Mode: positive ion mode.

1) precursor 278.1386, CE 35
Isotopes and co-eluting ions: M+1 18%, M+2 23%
- 56.049:45 "C3H6N+"
- 72.044:36
- 74.060:25
- 84.080:232 "C5H10N+"
- 91.054:46 "C7H7+"
- 100.039:106 "C4H6NO2+"
- 101.047:39
- 102.055:93 "C4H8NO2+"
- 107.100:22
- 109.064:88 "C7H9O+"
- 114.091:853 "C6H12NO+"
- 121.064:693 "C8H9O+"
- 132.987:34
- 142.086:954 "C7H12NO2+"
- 144.057:30
- 149.096:1000 "C10H13O+"
- 159.080:50 "C11H11O+"
- 170.081:236 "C8H12NO3+"
- 177.091:100 "C11H13O2+"
- 180.060:26
- 222.150:24
- 278.138:95 "precursor"
Call: C15H20NO4+; most likely C15H19NO4 as [M+H]+. No structure assigned. Likely class: Carboxylic acids and derivatives. Retention 13.7 min.

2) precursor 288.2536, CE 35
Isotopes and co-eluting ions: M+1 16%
- 57.070:72 "C4H9+"
- 59.060:25
- 67.054:21 "C5H7+"
- 70.065:139 "C4H8N+"
- 71.085:24 "C5H11+"
- 77.930:19
- 79.061:18
- 88.075:690 "C4H10NO+"
- 95.085:46 "C7H11+"
- 106.086:1000 "C4H12NO2+"
- 154.889:21
- 227.200:82 "C14H27O2+"
- 288.253:52 "precursor"
Call: [M+H]+, C16H33NO3, CCCCCCCCCCCC(=O)N(CCO)CCO, Lauryl diethanolamide [level 2] The spectrum does not place double bonds or branches. Compound class: Lipids and lipid-like molecules > Fatty Acyls. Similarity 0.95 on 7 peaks. Retention 13.7 min.

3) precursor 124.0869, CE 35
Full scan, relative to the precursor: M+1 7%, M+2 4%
- 42.034:963 "C2H4N+"
- 49.064:35
- 66.034:47 "C4H4N+"
- 81.046:42
- 83.060:478 "C4H7N2+"
- 84.977:35
- 96.044:39
- 107.060:66 "C6H7N2+"
- 124.087:1000 "precursor"
Call: The ion is C6H10N3+. Retention 13.7 min.

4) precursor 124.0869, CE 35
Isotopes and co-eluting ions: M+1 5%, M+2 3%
- 42.034:1000 "C2H4N+"
- 51.056:34
- 56.910:34
- 66.034:47 "C4H4N+"
- 70.071:36
- 83.060:542 "C4H7N2+"
- 88.010:38
- 96.044:48
- 107.060:69 "C6H7N2+"
- 124.086:916 "precursor"
Call: The ion is C6H10N3+. Retention 13.7 min.

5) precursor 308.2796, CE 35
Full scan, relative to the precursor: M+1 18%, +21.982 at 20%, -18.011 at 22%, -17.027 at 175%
- 57.070:410 "C4H9+"
- 71.085:332 "C5H11+"
- 81.091:92
- 85.101:199 "C6H13+"
- 85.999:103
- 89.059:1000
- 101.059:111 "C5H9O2+"
- 133.085:257
- 151.096:577 "C6H15O4+"
- 201.015:95
Call: C16H38NO4+; most likely C16H34O4 as [M+NH4]+. No structure assigned. Likely class: Organooxygen compounds. Retention 13.7 min.
Structure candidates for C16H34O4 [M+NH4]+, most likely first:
  2-[2-(2-decoxyethoxy)ethoxy]ethanol, CCCCCCCCCCOCCOCCOCCO: 0.49
  2-[2-[2-(8-methylnonoxy)ethoxy]ethoxy]ethanol, CC(C)CCCCCCCOCCOCCOCCO: 0.14
  2-[2-[2-(3-methylnonoxy)ethoxy]ethoxy]ethanol, CCCCCCC(C)CCOCCOCCOCCO: 0.06
  2-[2-[2-(7-methylnonoxy)ethoxy]ethoxy]ethanol, CCC(C)CCCCCCOCCOCCOCCO: 0.04
  not listed: 0.27

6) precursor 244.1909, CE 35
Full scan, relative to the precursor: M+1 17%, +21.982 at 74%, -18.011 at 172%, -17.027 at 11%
- 45.016:199
- 55.009:240
- 55.054:1000 "C4H7+"
- 57.033:210 "C3H5O+"
- 57.070:402 "C4H9+"
- 67.054:321 "C5H7+"
- 69.070:689 "C5H9+"
- 74.926:168
- 79.054:393 "C6H7+"
- 81.069:754 "C6H9+"
- 83.085:806 "C6H11+"
- 93.070:451 "C7H9+"
- 95.085:481 "C7H11+"
- 97.101:253 "C7H13+"
- 107.085:491 "C8H11+"
- 114.091:232 "C6H12NO+"
- 121.101:416 "C9H13+"
- 151.925:196
Call: C13H26NO3+; most likely C13H25NO3 as [M+H]+. No structure assigned. Retention 13.8 min.

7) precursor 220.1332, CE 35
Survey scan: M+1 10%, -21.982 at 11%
- 43.901:125
- 72.044:900 "C3H6NO+"
- 109.065:154 "C7H9O+"
- 121.064:516 "C8H9O+"
- 130.065:148 "C9H8N+"
- 138.835:127
- 149.096:1000 "C10H13O+"
- 220.133:197 "precursor"
Call: Ion formula probably C13H18NO2+. Retention 13.7 min.

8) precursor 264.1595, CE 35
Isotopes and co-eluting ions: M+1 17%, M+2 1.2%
- 54.058:90
- 55.916:80
- 57.981:94
- 60.017:118
- 72.972:103
- 73.028:132 "C3H5O2+"
- 83.987:102
- 87.044:96 "C4H7O2+"
- 88.075:275 "C4H10NO+"
- 102.091:224 "C5H12NO+"
- 109.065:108 "C7H9O+"
- 110.086:94
- 121.064:264 "C8H9O+"
- 122.068:146
- 128.107:174 "C7H14NO+"
- 149.096:1000 "C10H13O+"
- 150.099:296
- 151.102:157
- 248.127:95 "C14H18NO3+"
Call: C15H22NO3+; most likely C15H21NO3 as [M+H]+. No structure assigned. Retention 13.7 min.
Structure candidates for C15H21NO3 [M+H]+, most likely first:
  2-(4-methoxyphenyl)-2-methyl-1-morpholin-4-ylpropan-1-one, COc1ccc(C(C)(C)C(=O)N2CCOCC2)cc1: 0.06
  1-(4-methoxyphenyl)-2-methyl-2-morpholin-4-ylpropan-1-one, COc1ccc(C(=O)C(C)(C)N2CCOCC2)cc1: 0.04
  2-(2-methoxyphenyl)-2-methyl-1-morpholin-4-ylpropan-1-one, COc1ccccc1C(C)(C)C(=O)N1CCOCC1: 0.03
  not listed: 0.87

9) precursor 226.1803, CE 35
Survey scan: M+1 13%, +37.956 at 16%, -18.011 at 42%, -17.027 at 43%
- 43.054:141 "C3H7+"
- 55.018:158 "C3H3O+"
- 55.054:690 "C4H7+"
- 57.070:232 "C4H9+"
- 67.054:544 "C5H7+"
- 69.070:318 "C5H9+"
- 71.085:113 "C5H11+"
- 79.054:404 "C6H7+"
- 81.070:1000 "C6H9+"
- 83.085:402 "C6H11+"
- 91.054:611 "C7H7+"
- 93.070:310 "C7H9+"
- 95.085:794 "C7H11+"
- 97.065:146 "C6H9O+"
- 97.101:193 "C7H13+"
- 107.085:312 "C8H11+"
- 121.101:226 "C9H13+"
- 131.085:161 "C10H11+"
- 165.076:105
- 173.132:132 "C13H17+"
- 198.223:111
- 210.006:111
Call: The ion is C13H24NO2+. Retention 13.8 min.

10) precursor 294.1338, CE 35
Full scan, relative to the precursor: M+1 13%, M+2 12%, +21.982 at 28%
- 57.070:49 "C4H9+"
- 72.044:166 "C3H6NO+"
- 73.028:171 "C3H5O2+"
- 84.081:50 "C5H10N+"
- 98.982:31
- 109.064:54 "C7H9O+"
- 121.064:145 "C8H9O+"
- 130.086:279 "C6H12NO2+"
- 149.096:1000 "C10H13O+"
- 169.946:26
- 177.090:60 "C11H13O2+"
- 202.122:38
- 248.127:98 "C14H18NO3+"
- 268.172:29
Call: C15H20NO5+; most likely C15H19NO5 as [M+H]+. No structure assigned. Retention 13.7 min.

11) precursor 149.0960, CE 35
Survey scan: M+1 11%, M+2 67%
- 41.038:170 "C3H5+"
- 48.985:49
- 65.038:96 "C5H5+"
- 78.046:75
- 79.054:95 "C6H7+"
- 91.054:593 "C7H7+"
- 93.070:94 "C7H9+"
- 94.041:179 "C6H6O+•"
- 95.049:258 "C6H7O+"
- 105.033:138 "C7H5O+"
- 108.044:46
- 109.064:304 "C7H9O+"
- 119.049:54 "C8H7O+"
- 121.064:1000 "C8H9O+"
- 149.096:539 "precursor"
Call: The ion is C10H13O+. Retention 13.8 min.

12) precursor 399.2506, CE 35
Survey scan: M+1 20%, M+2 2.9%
- 55.054:473 "C4H7+"
- 57.070:735 "C4H9+"
- 59.049:74 "C3H7O+"
- 59.060:40
- 83.085:376 "C6H11+"
- 98.984:218 "H4O4P+"
- 101.096:233 "C6H13O+"
- 125.000:59 "C2H6O4P+"
- 143.010:109 "C2H8O5P+"
- 164.990:29
- 199.073:1000 "C6H16O5P+"
- 253.105:56
- 285.232:28
- 299.162:305
- 322.074:26
- 322.667:33
Call: [M+H]+ of C18H39O7P: Tri(butoxyethyl)phosphate, CCCCOCCOP(=O)(OCCOCCCC)OCCOCCCC, or an isomer much like it. Likely class: Organic phosphoric acids and derivatives. Retention 13.7 min.
Structure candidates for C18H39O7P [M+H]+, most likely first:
  Tri(butoxyethyl)phosphate, CCCCOCCOP(=O)(OCCOCCCC)OCCOCCCC: 0.48
  not listed: 0.52

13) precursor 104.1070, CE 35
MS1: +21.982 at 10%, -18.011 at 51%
- 42.034:29 "C2H4N+"
- 44.049:140 "C2H6N+"
- 45.033:255 "C2H5O+"
- 45.057:43
- 46.005:23
- 58.065:284 "C3H8N+ dimethyliminium"
- 59.073:28
- 60.081:622 "C3H10N+ protonated trimethylamine"
- 63.032:26
- 80.088:25
- 80.091:22
- 87.880:25
- 104.107:1000 "precursor"
Call: Putatively Choline (C5H14NO, [M]+): C[N+](C)(C)CCO. Compound class: Organic nitrogen compounds / Organonitrogen compounds. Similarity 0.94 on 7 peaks. Retention 13.7 min.

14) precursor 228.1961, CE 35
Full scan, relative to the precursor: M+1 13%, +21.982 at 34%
- 43.018:170 "C2H3O+"
- 55.054:504 "C4H7+"
- 57.070:93 "C4H9+"
- 67.054:645 "C5H7+"
- 69.070:164 "C5H9+"
- 79.054:139 "C6H7+"
- 81.070:583 "C6H9+"
- 83.085:311 "C6H11+"
- 85.945:160
- 93.070:120 "C7H9+"
- 95.085:1000 "C7H11+"
- 97.101:190 "C7H13+"
- 104.992:156
- 107.085:85 "C8H11+"
- 109.101:408 "C8H13+"
- 119.085:85 "C9H11+"
- 127.956:189
- 145.966:331
- 163.976:135
- 175.148:105 "C13H19+"
- 187.977:128
- 205.987:86
Call: The ion is C13H26NO2+. Retention 13.8 min.

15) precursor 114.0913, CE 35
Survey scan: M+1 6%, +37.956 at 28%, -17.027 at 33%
- 41.038:169 "C3H5+"
- 42.034:72 "C2H4N+"
- 44.013:219 "CH2NO+"
- 44.049:760 "C2H6N+"
- 55.054:152 "C4H7+"
- 69.070:180 "C5H9+"
- 74.013:65
- 79.054:183 "C6H7+"
- 84.080:109 "C5H10N+"
- 96.081:71 "C6H10N+"
- 114.091:1000 "precursor"
Call: The ion is C6H12NO+. Likely class: Lactams. Retention 13.7 min.

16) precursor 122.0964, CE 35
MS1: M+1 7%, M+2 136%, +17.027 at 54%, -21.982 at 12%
- 41.038:34 "C3H5+"
- 44.049:30 "C2H6N+"
- 53.038:62 "C4H5+"
- 56.049:77 "C3H6N+"
- 57.033:71
- 79.054:250 "C6H7+"
- 81.070:62 "C6H9+"
- 103.937:33
- 107.073:97 "C7H9N+•"
- 119.886:43
- 122.096:1000 "precursor"
Call: C8H12N+; most likely C8H11N as [M+H]+. No structure assigned. Likely class: Pyridines and derivatives. Retention 13.7 min.
Structure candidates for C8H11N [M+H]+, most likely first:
  2,4,6-Trimethylpyridine, Cc1cc(C)nc(C)c1: 0.46
  2,3,6-trimethylpyridine, Cc1ccc(C)c(C)n1: 0.06
  not listed: 0.48

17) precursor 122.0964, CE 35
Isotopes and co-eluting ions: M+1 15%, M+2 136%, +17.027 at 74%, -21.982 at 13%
- 53.038:74 "C4H5+"
- 56.049:37 "C3H6N+"
- 57.033:51
- 79.054:200 "C6H7+"
- 81.070:71 "C6H9+"
- 95.049:45
- 107.073:60 "C7H9N+•"
- 122.096:1000 "precursor"
Call: The ion is C8H12N+. Likely class: Pyridines and derivatives. Retention 13.7 min.

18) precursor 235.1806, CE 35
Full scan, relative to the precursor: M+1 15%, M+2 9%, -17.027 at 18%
- 58.065:48 "C3H8N+"
- 86.096:1000 "C5H12N+"
- 152.879:10
- 235.180:27 "precursor"
Call: C14H23N2O+; most likely C14H22N2O as [M+H]+. No structure assigned. Retention 13.7 min.

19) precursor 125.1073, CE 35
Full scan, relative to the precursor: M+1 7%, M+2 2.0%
- 41.038:61 "C3H5+"
- 42.034:111 "C2H4N+"
- 43.018:25
- 57.070:245 "C4H9+"
- 60.007:14
- 69.044:506 "C3H5N2+"
- 83.060:22 "C4H7N2+"
- 84.044:35
- 95.060:98 "C5H7N2+"
- 96.909:14
- 107.060:42
- 109.076:208 "C6H9N2+"
- 110.083:231
- 125.107:1000 "precursor"
Call: The ion is C7H13N2+. Likely class: Azoles. Retention 13.7 min.

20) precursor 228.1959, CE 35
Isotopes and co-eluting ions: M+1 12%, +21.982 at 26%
- 43.018:119 "C2H3O+"
- 55.054:501 "C4H7+"
- 57.070:75 "C4H9+"
- 67.054:576 "C5H7+"
- 69.070:251 "C5H9+"
- 81.070:452 "C6H9+"
- 83.085:266 "C6H11+"
- 85.945:112
- 91.054:85 "C7H7+"
- 93.069:97 "C7H9+"
- 95.085:1000 "C7H11+"
- 97.101:114 "C7H13+"
- 104.992:85
- 109.101:414 "C8H13+"
- 127.956:130
- 133.101:83 "C10H13+"
- 145.966:249
- 147.117:73 "C11H15+"
- 163.977:110
- 175.148:70 "C13H19+"
- 187.977:123
- 205.987:141
Call: The ion is C13H26NO2+. Retention 13.7 min.

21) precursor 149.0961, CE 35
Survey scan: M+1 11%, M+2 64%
- 41.038:212 "C3H5+"
- 51.968:44
- 65.038:119 "C5H5+"
- 77.039:109 "C6H5+"
- 78.046:61
- 79.054:54 "C6H7+"
- 87.044:46
- 91.054:528 "C7H7+"
- 93.070:114 "C7H9+"
- 94.041:112 "C6H6O+•"
- 95.049:162 "C6H7O+"
- 105.033:248 "C7H5O+"
- 105.941:51
- 109.064:332 "C7H9O+"
- 121.064:1000 "C8H9O+"
- 149.096:507 "precursor"
Call: The ion is C10H13O+. Retention 13.7 min.

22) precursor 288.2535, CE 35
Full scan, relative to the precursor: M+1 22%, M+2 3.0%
- 55.054:24
- 55.933:16
- 57.070:73 "C4H9+"
- 64.893:18
- 64.974:19
- 70.065:203 "C4H8N+"
- 71.085:22 "C5H11+"
- 81.069:23 "C6H9+"
- 88.075:841 "C4H10NO+"
- 89.079:18
- 95.085:18 "C7H11+"
- 106.086:1000 "C4H12NO2+"
- 106.108:17
- 122.037:17
- 146.163:19
- 162.878:19
- 211.934:24
- 219.089:21
- 227.200:81 "C14H27O2+"
- 288.253:31 "precursor"
Call: Neutral formula C16H33NO3 ([M+H]+); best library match Lauryl diethanolamide, SMILES CCCCCCCCCCCC(=O)N(CCO)CCO. Chain isomers are possible. Belongs to Lipids and lipid-like molecules / Fatty Acyls. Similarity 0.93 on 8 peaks. Retention 13.8 min.

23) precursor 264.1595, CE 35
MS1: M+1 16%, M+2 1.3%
- 70.065:71 "C4H8N+"
- 88.075:538 "C4H10NO+"
- 91.054:18
- 109.064:78 "C7H9O+"
- 114.091:18
- 121.064:283 "C8H9O+"
- 128.107:300 "C7H14NO+"
- 149.096:1000 "C10H13O+"
- 159.080:14
- 177.091:33
- 264.159:151 "precursor"
Call: The ion is C15H22NO3+. Likely class: Organooxygen compounds. Retention 13.7 min.

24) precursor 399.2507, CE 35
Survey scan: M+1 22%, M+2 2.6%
- 55.054:522 "C4H7+"
- 57.070:1000 "C4H9+"
- 73.028:38
- 83.085:353 "C6H11+"
- 87.044:36
- 98.984:233 "H4O4P+"
- 101.096:169 "C6H13O+"
- 124.999:70 "C2H6O4P+"
- 132.962:29
- 143.010:135 "C2H8O5P+"
- 199.072:1000 "C6H16O5P+"
- 243.099:40 "C8H20O6P+"
- 253.104:82
- 299.161:305 "C12H28O6P+"
- 321.900:30
- 345.787:31
- 399.250:39 "precursor"
Call: [M+H]+ of C18H39O7P: Tri(butoxyethyl)phosphate, CCCCOCCOP(=O)(OCCOCCCC)OCCOCCCC, or an isomer much like it. Likely class: Organic phosphoric acids and derivatives. Retention 13.7 min.
Structure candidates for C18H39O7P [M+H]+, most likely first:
  Tri(butoxyethyl)phosphate, CCCCOCCOP(=O)(OCCOCCCC)OCCOCCCC: 0.48
  not listed: 0.52

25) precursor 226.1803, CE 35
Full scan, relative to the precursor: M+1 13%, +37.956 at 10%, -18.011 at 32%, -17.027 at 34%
- 43.054:117 "C3H7+"
- 55.054:917 "C4H7+"
- 57.070:198 "C4H9+"
- 67.054:691 "C5H7+"
- 69.070:639 "C5H9+"
- 71.049:115 "C4H7O+"
- 79.054:530 "C6H7+"
- 81.070:988 "C6H9+"
- 83.085:440 "C6H11+"
- 85.065:135 "C5H9O+"
- 86.060:129 "C4H8NO+"
- 91.054:1000 "C7H7+"
- 93.070:687 "C7H9+"
- 95.085:916 "C7H11+"
- 97.064:219 "C6H9O+"
- 97.101:163 "C7H13+"
- 107.085:552 "C8H11+"
- 121.101:134 "C9H13+"
- 131.085:222 "C10H11+"
- 154.898:119
- 191.142:140 "C13H19O+"
- 226.179:148 "precursor"
Call: The ion is C13H24NO2+. Retention 13.7 min.

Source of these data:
Species: Homo sapiens
Acquired on: Thermo Orbitrap Fusion Lumos Tribrid
Run details: time: day 28 after CAR T infusion; treatment: CD19 CAR T cell therapy; method: HILIC positive; material: bone marrow serum; clinical group: leukemia, short-term responder to CD19 CAR T therapy; outcome: Short term responders
Study: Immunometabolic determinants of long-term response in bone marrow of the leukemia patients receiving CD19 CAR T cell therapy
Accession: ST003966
